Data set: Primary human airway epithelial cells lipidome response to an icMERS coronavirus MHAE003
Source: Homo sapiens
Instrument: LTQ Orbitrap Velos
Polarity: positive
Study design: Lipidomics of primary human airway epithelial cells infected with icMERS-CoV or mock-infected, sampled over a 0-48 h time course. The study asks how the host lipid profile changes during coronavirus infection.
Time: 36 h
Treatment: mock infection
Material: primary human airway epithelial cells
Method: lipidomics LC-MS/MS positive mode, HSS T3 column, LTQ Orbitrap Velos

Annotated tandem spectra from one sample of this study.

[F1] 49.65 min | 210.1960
96.0808 5 C6H10N+
98.0964 19 C6H12N+
113.1071 14 C6H13N2+
136.1125 2
138.1275 51 C9H16N+
148.1119 2
149.1194 2
150.0907 3
151.1217 1
153.1383 100 C9H17N2+
164.1050 1
167.1533 1
168.1384 1
192.1383 2
193.1696 8 C12H21N2+
210.1956 22 C12H24N3+ (precursor)
C12H24N3+; most likely C12H23N3 as [M+H]+. No structure assigned.

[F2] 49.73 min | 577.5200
93.0699 5 C7H9+
95.0856 56 C7H11+
97.1012 25 C7H13+
107.0855 6 C8H11+
109.1012 36 C8H13+
111.1169 10 C8H15+
113.0961 3 C7H13O+
121.1011 16 C9H13+
123.1168 19 C9H15+
125.1323 4 C9H17+
135.1167 15 C10H15+
137.1324 9 C10H17+
149.1323 9 C11H17+
151.1480 6 C11H19+
163.1479 5 C12H19+
165.1636 4 C12H21+
177.1638 2
221.2261 3 C16H29+
239.2367 12 C16H31O+
247.2416 7 C18H31+
265.2522 19 C18H33O+
577.5179 100 C37H69O4+ (precursor)
Composition C37H69O4+; not identified further. Class: Glycerolipids.

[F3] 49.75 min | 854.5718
106.9195 5
125.0001 10 C2H6O4P+
142.0813 5
153.0658 11
184.0730 100 C5H15NO4P+
227.0534 6
255.1892 4
280.1104 5
283.2632 8 C18H35O2+
332.7098 4
351.2751 5
389.2179 5
421.3169 5
434.0407 4
539.5861 5
553.6743 5
Lipid: PC 42:10 (C50H80NO8P, [M+H]+). Sum composition; the individual chains are not resolved.

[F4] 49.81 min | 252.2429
96.0808 4 C6H10N+
98.0964 6 C6H12N+
99.0918 1
100.1121 2
113.1073 2
126.1276 1
138.1276 6 C9H16N+
140.1433 100 C9H18N+
153.1384 44 C9H17N2+
154.0729 1
155.1541 3
180.1744 7 C12H22N+
195.1852 20 C12H23N2+
235.2160 2
252.2446 4 C15H30N3+ (precursor)
C15H30N3+; most likely C15H29N3 as [M+H]+. No structure assigned.

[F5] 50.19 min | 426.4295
97.1011 1
100.0759 4 C5H10NO+
102.0916 2
109.1014 1
111.1174 1
114.0914 23 C6H12NO+
116.1070 6 C6H14NO+
123.1169 1
272.2950 1
308.3311 21 C21H42N+
324.3624 11 C22H46N+
326.3410 5 C21H44NO+
338.3777 2
340.3576 27 C22H46NO+
352.3600 1
366.3734 14 C24H48NO+
378.4097 10 C26H52N+
380.3868 1
396.4197 100 C26H54NO+
408.4194 3
426.4341 14 C27H56NO2+ (precursor)
C27H56NO2+; most likely C27H55NO2 as [M+H]+. No structure assigned.

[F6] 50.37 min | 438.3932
95.0855 19 C7H11+
97.0651 4
97.1012 16 C7H13+
98.0600 21 C5H8NO+
109.1012 15 C8H13+
111.1169 7 C8H15+
112.1122 5 C7H14N+
116.0706 14 C5H10NO2+
123.1168 12 C9H15+
136.1118 3
137.1321 6 C10H17+
139.1115 9 C9H15O+
140.1067 38 C8H14NO+
151.1479 4
154.1224 100 C9H16NO+
172.1327 4
249.2574 5 C18H33+
267.2679 24 C18H35O+
300.2890 12 C18H38NO2+
340.3206 22 C21H42NO2+
420.4195 9
438.3945 12 C27H52NO3+ (precursor)
C27H52NO3+; most likely C27H51NO3 as [M+H]+. No structure assigned.
Candidates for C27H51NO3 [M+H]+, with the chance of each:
CCCCCCCCCCCCCCCCCC(=O)ON1C(C)(C)CC(=O)CC1(C)C (in silico) 17%
something else 83%

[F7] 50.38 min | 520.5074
95.0855 1
121.1011 1
252.1957 1
252.2684 12 C17H34N+
256.2632 3
264.2684 100 C18H34N+
282.2791 21 C18H36NO+
502.5001 2
520.5120 3 C34H66NO2+ (precursor)
Head-group and chain ions give ceramide: Cer 18:1;O2/16:0, C34H67NO3, [M+H-H2O]+.

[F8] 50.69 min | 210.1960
96.0808 4 C6H10N+
98.0105 1
98.0965 20 C6H12N+
113.1073 13 C6H13N2+
136.1120 2
138.1276 47 C9H16N+
148.1119 4
149.1204 2
150.0908 4
150.1274 1
151.1236 1
152.1066 1
153.1111 2
153.1384 100 C9H17N2+
164.1072 2
168.1018 2
192.1379 3
193.1696 9 C12H21N2+
210.1958 20 C12H24N3+ (precursor)
C12H24N3+; most likely C12H23N3 as [M+H]+. No structure assigned.

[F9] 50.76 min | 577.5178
93.0699 5 C7H9+
95.0856 43 C7H11+
97.1012 24 C7H13+
107.0856 5 C8H11+
109.1012 31 C8H13+
111.1168 11 C8H15+
121.1011 17 C9H13+
123.1169 18 C9H15+
135.1168 19 C10H15+
137.1323 10 C10H17+
139.1116 3 C9H15O+
149.1324 9 C11H17+
151.1481 5 C11H19+
153.1272 3 C10H17O+
165.1641 3 C12H21+
219.2106 7 C16H27+
237.2210 8 C16H29O+
239.2370 6 C16H31O+
247.2413 4 C18H31+
265.2523 10 C18H33O+
267.2683 4 C18H35O+
577.5183 100 C37H69O4+ (precursor)
Composition C37H69O4+; not identified further. Class: Glycerolipids.

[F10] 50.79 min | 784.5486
95.0856 3
109.1010 1
110.0212 4
120.9660 15
121.1010 1
123.1167 1
124.9998 1
138.1275 3
184.0730 99 C5H15NO4P+
185.0768 5
186.0774 2
207.0530 2
207.9977 100
265.2522 1
341.2987 1
467.3668 1
577.5182 26 C37H69O4+
599.5006 12 C39H67O4+
626.4963 2
643.5247 2
672.4999 1
697.4776 2
C43H79NO9P+; most likely C43H78NO9P as [M+H]+. No structure assigned. Class: Glycerophospholipids.

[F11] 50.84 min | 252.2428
96.0808 5 C6H10N+
98.0964 7 C6H12N+
99.0918 2
100.1122 2
113.1074 1
138.1276 7 C9H16N+
140.1432 100 C9H18N+
153.1384 45 C9H17N2+
155.1542 3
180.1743 8 C12H22N+
195.1483 1
195.1851 20 C12H23N2+
235.2160 2
252.2448 4 C15H30N3+ (precursor)
C15H30N3+; most likely C15H29N3 as [M+H]+. No structure assigned.

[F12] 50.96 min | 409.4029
95.0856 95 C7H11+
97.0647 34 C6H9O+
97.1010 99 C7H13+
99.0801 23 C6H11O+
107.0853 26 C8H11+
109.1011 100 C8H13+
111.1167 81 C8H15+
121.1009 30 C9H13+
123.1170 74 C9H15+
125.0970 22 C8H13O+
125.1325 32 C9H17+
137.1326 39 C10H17+
141.1273 17 C9H17O+
149.1320 32 C11H17+
151.1480 26 C11H19+
153.1287 20 C10H17O+
163.1474 25 C12H19+
177.1636 23 C13H21+
191.1790 20 C14H23+
326.3755 20
373.3821 21 C27H49+
391.3941 48 C27H51O+
Best ion formula, uncertain: C27H53O2+.

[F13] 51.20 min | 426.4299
123.1167 2
146.0810 5
154.1227 2
155.1180 3
169.1339 1
170.1415 1
266.2841 6 C18H36N+
272.2950 2
313.3310 1
324.3617 2
326.3775 3
339.3358 1
352.3908 1
354.3726 2
370.2581 2
378.4100 2
382.4062 1
383.4062 2
384.3835 100 C24H50NO2+
396.4195 16 C26H54NO+
408.4186 11 C27H54NO+
426.4331 16 C27H56NO2+ (precursor)
Composition C27H56NO2+; not identified further.

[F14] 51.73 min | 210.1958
96.0807 2
98.0964 17 C6H12N+
113.1072 12 C6H13N2+
136.1110 1
138.1275 41 C9H16N+
148.1118 3
150.0911 3
150.1276 2
151.1221 1
153.1384 100 C9H17N2+
164.1060 2
168.1377 1
192.1373 2
193.1694 9 C12H21N2+
210.1954 22 C12H24N3+ (precursor)
C12H24N3+; most likely C12H23N3 as [M+H]+. No structure assigned.

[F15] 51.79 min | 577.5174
93.0699 6 C7H9+
95.0856 44 C7H11+
97.1012 22 C7H13+
107.0854 5 C8H11+
109.1012 32 C8H13+
111.0804 5 C7H11O+
111.1169 10 C8H15+
121.1012 22 C9H13+
123.1168 19 C9H15+
135.1167 22 C10H15+
137.1324 11 C10H17+
149.1323 8 C11H17+
151.1479 5 C11H19+
219.2106 7 C16H27+
237.2211 11 C16H29O+
239.2366 6 C16H31O+
247.2423 4 C18H31+
265.2527 8 C18H33O+
267.2677 5 C18H35O+
341.3051 6 C21H41O3+
465.2549 8
577.5180 100 C37H69O4+ (precursor)
Composition C37H69O4+; not identified further. Class: Glycerolipids.

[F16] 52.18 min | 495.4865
95.0858 1
100.0756 3 C5H10NO+
109.1011 1
123.1167 26 C9H15+
138.1275 24 C9H16N+
140.1068 26 C8H14NO+
140.1418 1
141.1103 8
156.1381 29 C9H18NO+
173.1647 1
184.0729 1
228.2316 1
340.3569 40 C22H46NO+
366.3729 4 C24H48NO+
383.1384 1
406.4038 8 C27H52NO+
438.3592 1
439.2037 2
439.3646 1
448.4122 1
462.4665 13
495.4877 100 C31H63N2O2+ (precursor)
C31H63N2O2+; most likely C31H62N2O2 as [M+H]+. No structure assigned.
Candidates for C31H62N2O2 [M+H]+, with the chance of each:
CCCCCCCCCCCCCCCCCCCCCC(=O)NC1CC(C)(C)N(O)C(C)(C)C1 (in silico) 22%
something else 78%

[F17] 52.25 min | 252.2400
96.0808 2
98.0964 5 C6H12N+
99.0918 1
113.1074 2
126.1280 1
138.1276 9 C9H16N+
140.1433 100 C9H18N+
153.1384 47 C9H17N2+
155.1540 5 C9H19N2+
180.1744 15 C12H22N+
195.1497 1
195.1852 17 C12H23N2+
235.2174 2
252.2435 26 C15H30N3+ (precursor)
C15H30N3+; most likely C15H29N3 as [M+H]+. No structure assigned.

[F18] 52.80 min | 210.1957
96.0808 14 C6H10N+
98.0964 21 C6H12N+
108.0797 1
113.1071 9 C6H13N2+
136.1119 2
138.1275 32 C9H16N+
148.1122 4
149.1205 2
150.0912 4
150.1279 4
151.1231 2
152.1082 1
153.1075 2
153.1384 100 C9H17N2+
164.1062 2
167.1535 2
168.1008 1
168.1372 3
178.1229 2
192.1370 2
193.1694 7 C12H21N2+
C12H24N3+; most likely C12H23N3 as [M+H]+. No structure assigned.

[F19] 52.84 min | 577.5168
93.0699 7 C7H9+
95.0856 64 C7H11+
97.1012 29 C7H13+
107.0855 7 C8H11+
109.1012 47 C8H13+
111.0807 3 C7H11O+
111.1168 14 C8H15+
121.1011 27 C9H13+
123.1168 23 C9H15+
125.1325 5 C9H17+
135.1167 25 C10H15+
137.1322 12 C10H17+
149.1323 10 C11H17+
151.1479 7 C11H19+
153.1272 3 C10H17O+
163.1481 5 C12H19+
165.1632 4 C12H21+
221.2264 3 C16H29+
239.2367 13 C16H31O+
247.2417 9 C18H31+
265.2523 23 C18H33O+
577.5185 100 C37H69O4+ (precursor)
Composition C37H69O4+; not identified further. Class: Glycerolipids.

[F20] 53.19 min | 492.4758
95.0855 1
228.2318 2
236.2369 6 C16H30N+
252.2683 14 C17H34N+
264.2683 100 C18H34N+
282.2789 20 C18H36NO+
474.4670 1
ceramide; Cer 18:1;O2/14:0; C32H63NO3; [M+H-H2O]+.

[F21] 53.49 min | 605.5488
93.0699 13 C7H9+
95.0856 100 C7H11+
97.1012 46 C7H13+
99.0805 3
107.0855 13 C8H11+
109.1012 66 C8H13+
111.1168 18 C8H15+
113.0962 3
121.1011 27 C9H13+
123.1168 21 C9H15+
135.1166 21 C10H15+
137.1322 8 C10H17+
149.1322 11 C11H17+
151.1482 5 C11H19+
163.1479 6 C12H19+
165.1637 4 C12H21+
247.2413 4 C18H31+
265.2519 5 C18H33O+
437.1854 4
493.2505 9
549.3117 4
605.5498 7 C39H73O4+ (precursor)
C39H73O4+; most likely C39H74O5 as [M+H-H2O]+. No structure assigned.

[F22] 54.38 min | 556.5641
256.2632 14 C16H34NO+
268.2996 67 C18H38N+
270.2787 8 C17H36NO+
271.2867 20
284.2945 14 C18H38NO+
296.3307 22 C20H42N+
380.4244 17 C26H54N+
394.4402 9 C27H56N+
408.4559 8 C28H58N+
422.4711 8 C29H60N+
426.4301 41 C27H56NO2+
436.4876 9 C30H62N+
440.4457 40 C28H58NO2+
454.4612 36 C29H60NO2+
468.4768 36 C30H62NO2+
478.5342 10 C33H68N+
482.4921 42 C31H64NO2+
496.5080 40 C32H66NO2+
510.5235 33 C33H68NO2+
524.5381 10 C34H70NO2+
538.5549 30 C35H72NO2+
556.5654 100 C35H74NO3+ (precursor)
C35H74NO3+; most likely C35H73NO3 as [M+H]+. No structure assigned.

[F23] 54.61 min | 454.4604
95.0857 17 C7H11+
97.1012 47 C7H13+
99.0805 11 C6H11O+
109.1013 17 C8H13+
111.1167 22 C8H15+
112.1121 12 C7H14N+
115.0868 19
123.1166 10 C9H15+
125.1316 9 C9H17+
173.0956 16
244.1776 13
296.3293 11 C20H42N+
298.3100 48 C19H40NO+
324.3626 11 C22H46N+
354.3763 11
380.4239 23 C26H54N+
384.3832 27 C24H50NO2+
398.3484 10
406.4391 73 C28H56N+
424.4507 100 C28H58NO+
436.4503 41 C29H58NO+
454.4614 91 C29H60NO2+ (precursor)
C29H60NO2+; most likely C29H59NO2 as [M+H]+. No structure assigned.

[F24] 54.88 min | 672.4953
91.0543 5 C7H7+
93.0700 4 C7H9+
95.0856 16 C7H11+
97.1012 4
105.0700 3
107.0855 3
109.1012 10 C8H13+
119.0855 8 C9H11+
121.1011 4
123.0803 3
123.1167 4 C9H15+
133.1011 8 C10H13+
135.1167 4
137.0959 3
137.1324 3
147.1165 4
161.1324 2
217.1947 5 C16H25+
235.2052 3
266.2839 24 C18H36N+
309.2420 100 C19H33O3+
364.2606 16
Composition C37H71NO7P+; not identified further. Class: Glycerophospholipids.

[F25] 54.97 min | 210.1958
96.0810 8 C6H10N+
98.0964 20 C6H12N+
113.1073 12 C6H13N2+
136.1119 3
138.1276 35 C9H16N+
148.1121 2
149.1203 1
150.0912 4
150.1272 3
151.1219 2
152.1068 1
153.1086 1
153.1384 100 C9H17N2+
164.1061 2
167.1543 2
168.1378 1
178.1226 1
192.1380 3
193.1697 8 C12H21N2+
210.1951 9 C12H24N3+ (precursor)
C12H24N3+; most likely C12H23N3 as [M+H]+. No structure assigned.
